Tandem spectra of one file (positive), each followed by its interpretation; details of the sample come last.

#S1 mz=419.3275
72.0810 9 C4H10N+; 85.0651 5 C5H9O+; 94.0652 10 C6H8N+; 136.1120 5 C9H14N+; 148.1121 12 C10H14N+; 156.1378 8 C9H18NO+; 246.1844 3; 264.1949 15; 265.1997 2; 300.2318 2 C20H30NO+; 317.2586 4 C20H33N2O+; 318.2430 15 C20H32NO2+; 319.2466 3; 335.2696 6 C20H35N2O2+; 376.2587 3; 419.3260 100 C25H43N2O3+ precursor
Annotation: Ion formula C25H43N2O3+; adduct and structure open. Retention time: 8.4 min.

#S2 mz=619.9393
72.0813 47 C4H10N+; 133.0518 3; 184.9595 35 C7H6BrO+; 186.9572 14; 211.9713 3 C8H7BrNO+; 224.9897 4; 232.1214 3; 237.9986 3 C9H9BrN3+; 256.0323 3; 276.8848 3; 278.8828 4; 364.9863 29 C12H19Br2N2O+; 365.9898 3; 366.9840 33; 367.9865 4; 368.9817 2 C11H19Br2N2O2+; 390.9653 8 C13H17Br2N2O2+; 392.9631 9; 619.9394 100 C21H25Br3N3O4+ precursor
Annotation: C21H25Br3N3O4+; most likely C21H24Br3N3O4 as [M+H]+. No structure assigned. Likely class: Phenol ethers. Retention time: 6.6 min.
Chance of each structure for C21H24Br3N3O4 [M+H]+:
CNCCCOc1c(Br)cc(CCNC(=O)C(Cc2ccc(O)c(Br)c2)=NO)cc1Br 45%
NCCCCOc1c(Br)cc(CCNC(=O)C(Cc2ccc(O)c(Br)c2)=NO)cc1Br (in silico) 6%
other 49%

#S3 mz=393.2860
209.1282 6 C11H17N2O2+; 218.1287 2; 275.1747 3; 292.2017 10 C16H26N3O2+; 293.1864 7 C16H25N2O3+; 302.1861 13; 303.1890 2; 376.2589 100 C21H34N3O3+; 377.2620 24; 378.2651 3
Annotation: Ion formula C21H37N4O3+; adduct and structure open. Likely class: Benzene and substituted derivatives. Retention time: 8.3 min.

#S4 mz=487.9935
80.0495 2; 96.0559 5 C4H6N3+; 97.0632 2; 110.0712 16 C5H8N3+; 112.0506 5 C4H6N3O+; 122.0709 77 C6H8N3+; 123.0751 5; 124.0502 100 C5H6N3O+; 124.0866 24 C6H10N3+; 125.0533 4; 125.0890 2; 128.0699 3; 139.0977 6 C6H11N4+; 141.1129 4 C6H13N4+; 167.0924 6 C7H11N4O+; 237.9624 8 C8H5BrN3O+; 239.9597 5; 292.8806 4; 294.8785 7; 296.8752 2; 316.8809 3; 318.8781 6; 454.9717 5; 456.9597 12; 457.9607 3; 458.9503 17; 460.9475 3; 487.9918 12 C16H20Br2N5O3+ precursor
Annotation: C16H20Br2N5O3+; most likely C16H19Br2N5O3 as [M+H]+. No structure assigned. Retention time: 6.8 min.
Chance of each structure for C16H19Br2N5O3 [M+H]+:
COc1c(Br)cc(CC(=NO)C(=O)NCCCc2c[nH]c(N)n2)cc1Br (in silico) 16%
other 84%

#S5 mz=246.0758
115.0540 18 C9H7+; 130.0656 8 C9H8N+; 142.0652 33 C10H8N+; 143.0364 54 C9H5NO+•; 143.0677 5; 144.0398 6; 158.0604 9 C10H8NO+; 186.0551 69 C11H8NO2+; 187.0587 8; 204.0656 54 C11H10NO3+; 205.0692 7; 214.0499 15 C12H8NO3+; 226.1804 6; 232.0608 13 C12H10NO4+; 246.0764 100 C13H12NO4+ precursor
Annotation: C13H12NO4+; most likely C13H11NO4 as [M+H]+. No structure assigned. Retention time: 7.1 min.
Chance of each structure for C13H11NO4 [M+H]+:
dimethyl quinoline-2,3-dicarboxylate, COC(=O)c1cc2ccccc2nc1C(=O)OC 13%
other 87%

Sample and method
Species: Verongula (sponge)
Study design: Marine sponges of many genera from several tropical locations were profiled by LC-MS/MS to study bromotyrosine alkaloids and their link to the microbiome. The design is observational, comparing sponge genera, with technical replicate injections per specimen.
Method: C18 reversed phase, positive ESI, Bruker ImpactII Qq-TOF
Extract: dichloromethane-methanol (1:1)
Material: frozen sponge tissue
Data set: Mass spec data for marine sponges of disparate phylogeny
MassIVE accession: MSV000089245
